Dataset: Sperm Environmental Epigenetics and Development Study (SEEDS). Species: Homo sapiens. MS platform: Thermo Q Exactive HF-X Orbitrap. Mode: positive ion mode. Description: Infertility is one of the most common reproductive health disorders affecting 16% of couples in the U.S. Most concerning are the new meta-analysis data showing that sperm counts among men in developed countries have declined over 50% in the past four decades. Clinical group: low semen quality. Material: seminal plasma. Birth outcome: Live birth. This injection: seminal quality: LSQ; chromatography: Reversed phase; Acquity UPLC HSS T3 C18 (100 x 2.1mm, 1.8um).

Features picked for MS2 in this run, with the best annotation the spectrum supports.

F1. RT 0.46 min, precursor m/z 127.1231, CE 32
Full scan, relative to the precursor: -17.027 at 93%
58.0654  15% = C3H8N+ (loss of C4H7N), 70.0653  20% = C4H8N+ (loss of C3H7N), 71.0494  2%, 82.0653  8% = C5H8N+ (loss of C2H7N), 84.0808  100% = C5H10N+ (loss of C2H5N), 98.0964  11% = C6H12N+ (loss of CH3N), 109.0285  4%, 110.0964  9% = C7H12N+ (loss of NH3), 112.1124  2%, 127.1230  16% = precursor
What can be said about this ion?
The ion is C7H15N2+. Estimated probability 1.00.

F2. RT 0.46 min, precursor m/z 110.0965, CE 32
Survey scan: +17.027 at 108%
53.0391  1%, 55.0546  3% = C4H7+ (loss of C3H5N), 56.0498  2% = C3H6N+ (loss of C4H6), 57.0576  8%, 58.0654  4% = C3H8N+ (loss of C4H4), 61.0287  1%, 67.0419  1%, 67.0539  1%, 68.0496  4% = C4H6N+ (loss of C3H6), 70.0653  3% = C4H8N+ (loss of C3H4), 71.0731  17%, 72.0809  2% = C4H10N+ (loss of C3H2), 79.0701  1%, 80.0492  1% = C5H6N+ (loss of C2H6), 81.0579  1%, 81.0700  1% = C6H9+ (loss of CH3N), 82.0653  9% = C5H8N+ (loss of C2H4), 84.0809  10% = C5H10N+ (loss of C2H2), 91.0546  1%, 93.0702  1% = C7H9+ (loss of NH3), 93.0860  1%, 94.0652  1% = C6H8N+ (loss of CH4), 95.0728  3%, 108.0807  5%, 110.0966  100% = precursor
Which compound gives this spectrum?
C7H12N+; most likely C7H11N as [M+H]+. No structure assigned. Estimated probability 0.93.

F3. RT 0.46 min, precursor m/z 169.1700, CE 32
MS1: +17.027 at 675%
70.0653  3%, 84.0808  6% = C5H10N+ (loss of C5H11N), 112.1122  100% = C7H14N+ (loss of C3H7N), 169.1702  7% = precursor
Identity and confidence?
C10H21N2+; most likely C10H20N2 as [M+H]+. No structure assigned. Estimated probability 0.98.

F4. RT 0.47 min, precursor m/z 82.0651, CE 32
53.0389  3% = C4H5+ (loss of CH3N), 55.0546  9% = C4H7+ (loss of HCN), 65.0389  3% = C5H5+ (loss of NH3), 67.0418  20%, 80.0493  10%, 82.0651  100% = precursor
Which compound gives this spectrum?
The ion is C5H8N+. Possibly formed in the source. Estimated probability 0.95.

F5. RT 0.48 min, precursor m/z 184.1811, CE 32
58.0655  65% = C3H8N+ (loss of C7H14N2), 59.0686  8%, 61.0287  7%, 69.0334  11%, 70.0653  29% = C4H8N+ (loss of C6H14N2), 72.0809  63% = C4H10N+ (loss of C6H12N2), 84.0809  100% = C5H10N+ (loss of C5H12N2), 85.0284  8%, 85.0850  9%, 86.0598  6%, 86.0964  12% = C5H12N+ (loss of C5H10N2), 96.0806  25% = C6H10N+ (loss of C4H12N2), 97.0282  13%, 98.0965  93% = C6H12N+ (loss of C4H10N2), 99.1006  26%, 103.1230  18% = C5H15N2+ (loss of C5H7N), 104.1267  7%, 110.0966  49% = C7H12N+ (loss of C3H10N2), 112.1124  64% = C7H14N+ (loss of C3H8N2), 113.1166  30%, 115.1232  58% = C6H15N2+ (loss of C4H7N), 127.0391  8%, 127.1085  10%, 129.1387  30% = C7H17N2+ (loss of C3H5N), 130.1420  20%, 133.1085  7%, 141.1378  9% = C8H17N2+ (loss of C2H5N), 148.1144  8%, 155.1536  6% = C9H19N2+ (loss of CH3N), 156.1580  6%, 157.1190  10%, 158.0813  11%, 159.0837  7%, 176.0917  19%, 177.0952  13%, 184.1810  19% = precursor
Which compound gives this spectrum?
The ion is C10H22N3+. Estimated probability 1.00.

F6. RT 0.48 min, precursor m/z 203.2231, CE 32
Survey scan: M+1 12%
58.0654  4% = C3H8N+ (loss of C7H19N3), 72.0810  3%, 84.0809  8% = C5H10N+ (loss of C5H17N3), 112.1122  81%, 129.1389  100% = C7H17N2+ (loss of C3H10N2), 203.2233  19% = precursor
What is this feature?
The ion is C10H27N4+. Class: Organonitrogen compounds. Estimated probability 1.00.

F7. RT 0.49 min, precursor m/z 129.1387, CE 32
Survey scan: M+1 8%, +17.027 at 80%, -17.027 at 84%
58.0654  8% = C3H8N+ (loss of C4H9N), 72.0808  13% = C4H10N+ (loss of C3H7N), 84.0809  19% = C5H10N+ (loss of C2H7N), 112.1121  100% = C7H14N+ (loss of NH3), 129.1387  54% = precursor
Annotation?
The ion is C7H17N2+. Class: Organonitrogen compounds. Possibly formed in the source. Estimated probability 1.00.

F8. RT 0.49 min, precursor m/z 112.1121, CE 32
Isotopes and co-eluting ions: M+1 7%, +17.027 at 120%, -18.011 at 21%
55.0546  3% = C4H7+ (loss of C3H7N), 58.0655  1%, 70.0653  2% = C4H8N+ (loss of C3H6), 84.0808  19% = C5H10N+ (loss of C2H4), 85.0843  1%, 112.1122  100% = precursor
Which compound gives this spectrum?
The ion is C7H14N+. Possibly formed in the source. Estimated probability 1.00.

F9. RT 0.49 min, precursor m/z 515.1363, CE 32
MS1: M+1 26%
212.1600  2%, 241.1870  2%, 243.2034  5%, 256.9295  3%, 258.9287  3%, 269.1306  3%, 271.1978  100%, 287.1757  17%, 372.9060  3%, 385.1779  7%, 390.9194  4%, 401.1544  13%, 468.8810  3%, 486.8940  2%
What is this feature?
Unassigned.

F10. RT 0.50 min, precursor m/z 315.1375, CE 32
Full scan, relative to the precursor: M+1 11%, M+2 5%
84.0808  12% = C5H10N+, 127.1231  7% = C7H15N2+ (loss of C7H8O4S), 195.0480  7% = C10H11O2S+ (loss of C4H12N2O2), 238.0901  2%, 240.1053  3%, 269.1321  100% = C13H21N2O2S+ (loss of CH2O2), 287.1432  2%, 315.1339  3% = precursor
What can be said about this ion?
Best ion formula, uncertain: C14H23N2O4S+. Estimated probability 0.51.

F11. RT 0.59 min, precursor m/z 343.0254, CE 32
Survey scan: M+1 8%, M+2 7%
122.9246  4% = C2HBrF+, 191.0768  13%, 207.0506  100% = C8H8F3NO2+•
Which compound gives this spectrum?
Ion C11H15BrF3N2O2+; neutral C11H14BrF3N2O2, RDBE 4; structure open.

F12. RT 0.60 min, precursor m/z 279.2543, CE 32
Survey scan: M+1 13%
82.9451  3%, 84.0808  10% = C5H10N+ (loss of C11H21N3), 112.1121  100% = C7H14N+ (loss of C9H17N3), 129.1388  14% = C7H17N2+ (loss of C9H14N2), 164.9301  23%, 186.1963  14% = C10H24N3+ (loss of C6H7N), 218.8596  2%, 279.2551  22% = precursor
What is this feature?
The ion is C16H31N4+. Estimated probability 0.99.
Candidates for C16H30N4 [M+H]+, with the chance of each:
N-(3-aminopropyl)-N'-(3-anilinopropyl)butane-1,4-diamine, NCCCNCCCCNCCCNc1ccccc1 (0.19)
other (0.81)

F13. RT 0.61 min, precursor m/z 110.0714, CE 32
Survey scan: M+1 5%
56.0496  3% = C3H6N+ (loss of C2H2N2), 81.0451  3% = C4H5N2+ (loss of CH3N), 82.0532  1%, 83.0604  39% = C4H7N2+ (loss of HCN), 93.0448  31% = C5H5N2+ (loss of NH3), 110.0714  100% = precursor
Identity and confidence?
The ion is C5H8N3+. Possibly formed in the source. Estimated probability 1.00.

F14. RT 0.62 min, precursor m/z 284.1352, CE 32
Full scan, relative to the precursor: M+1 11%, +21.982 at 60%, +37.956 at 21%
110.0714  100% = C5H8N3+ (loss of C6H10N2O4), 130.0499  6% = C5H8NO3+ (loss of C6H10N4O), 138.0661  5% = C6H8N3O+ (loss of C5H10N2O3), 147.0766  17% = C5H11N2O3+ (loss of C6H7N3O), 155.0930  6% = C6H11N4O+ (loss of C5H7NO3), 156.0768  10% = C6H10N3O2+ (loss of C5H8N2O2), 221.1033  4%, 248.1143  3%, 249.0983  12% = C11H13N4O3+ (loss of H2O + NH3), 266.1245  7% = C11H16N5O3+ (loss of H2O), 267.1083  3%, 284.1358  30% = precursor
Identity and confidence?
C11H18N5O4+; most likely C11H17N5O4 as [M+H]+. No structure assigned. Class: Carboxylic acids and derivatives. Estimated probability 0.97.
Candidates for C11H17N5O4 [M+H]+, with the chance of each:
Histidylglutamine, NC(=O)CCC(NC(=O)C(N)Cc1c[nH]cn1)C(=O)O (0.45)
other (0.55)

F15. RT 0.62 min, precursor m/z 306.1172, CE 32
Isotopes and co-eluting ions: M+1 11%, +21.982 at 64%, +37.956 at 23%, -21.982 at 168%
110.0717  2% = C5H8N3+ (loss of C6H9N2NaO4), 132.0534  11% = C5H7N3Na+ (loss of C6H10N2O4), 151.0480  20% = C5H8N2NaO2+ (loss of C6H9N3O2), 151.0762  1%, 152.0039  1%, 152.0320  16% = C5H7NNaO3+ (loss of C6H10N4O), 169.0584  38% = C5H10N2NaO3+ (loss of C6H7N3O), 178.0586  10% = C6H9N3NaO2+ (loss of C5H8N2O2), 191.0776  5% = C5H11N4O4+ (loss of C6H6NNa), 199.9906  1%, 261.0944  2%, 271.0788  1%, 272.0634  3%, 288.1028  1%, 289.0890  9%, 289.1534  1%, 306.1159  100% = precursor
Annotation?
C11H17N5NaO4+; most likely C11H17N5O4 as [M+Na]+. No structure assigned. Estimated probability 0.96.

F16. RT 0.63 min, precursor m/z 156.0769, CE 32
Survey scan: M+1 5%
83.0609  3% = C4H7N2+ (loss of C2H3NO2), 95.0601  5% = C5H7N2+ (loss of CH3NO2), 110.0714  100% = C5H8N3+ histidine immonium, 156.0771  26% = precursor
Which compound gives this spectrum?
Neutral formula C6H9N3O2 ([M+H]+); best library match histidine, SMILES NC(Cc1cnc[nH]1)C(=O)O.

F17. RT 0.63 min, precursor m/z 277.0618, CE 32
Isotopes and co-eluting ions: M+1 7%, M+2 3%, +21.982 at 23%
84.0447  1%, 84.0809  64% = C5H10N+ (loss of C3H8KNO4S), 85.0841  4%, 104.1075  2%, 129.1030  3% = C6H13N2O+ (loss of C2H5KO3S), 130.0865  42% = C6H12NO2+ (loss of C2H6KNO2S), 131.0901  4%, 147.1126  5% = C6H15N2O2+ (loss of C2H3KO2S), 148.1164  4% = C7H18NS+ (loss of CKNO4), 195.1124  4%, 201.9375  1%, 213.1231  32%, 214.1107  2%, 231.1371  3%, 259.1304  18%, 277.0627  100% = precursor
Annotation?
Best structure, with high confidence: 4-(2-Hydroxyethyl)-1-piperazineethanesulfonic acid, O=S(=O)(O)CCN1CCN(CCO)CC1 (C8H18N2O4S, [M+K]+). Class: Diazinanes. Another ion of the same compound would help confirm this. Estimated probability 0.91.

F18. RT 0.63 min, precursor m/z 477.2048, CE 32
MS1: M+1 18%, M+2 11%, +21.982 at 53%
131.1180  5% = C6H15N2O+, 239.1059  100%
Which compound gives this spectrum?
The ion is C16H37N4O8S2+. Class: Diazinanes. Estimated probability 0.95.
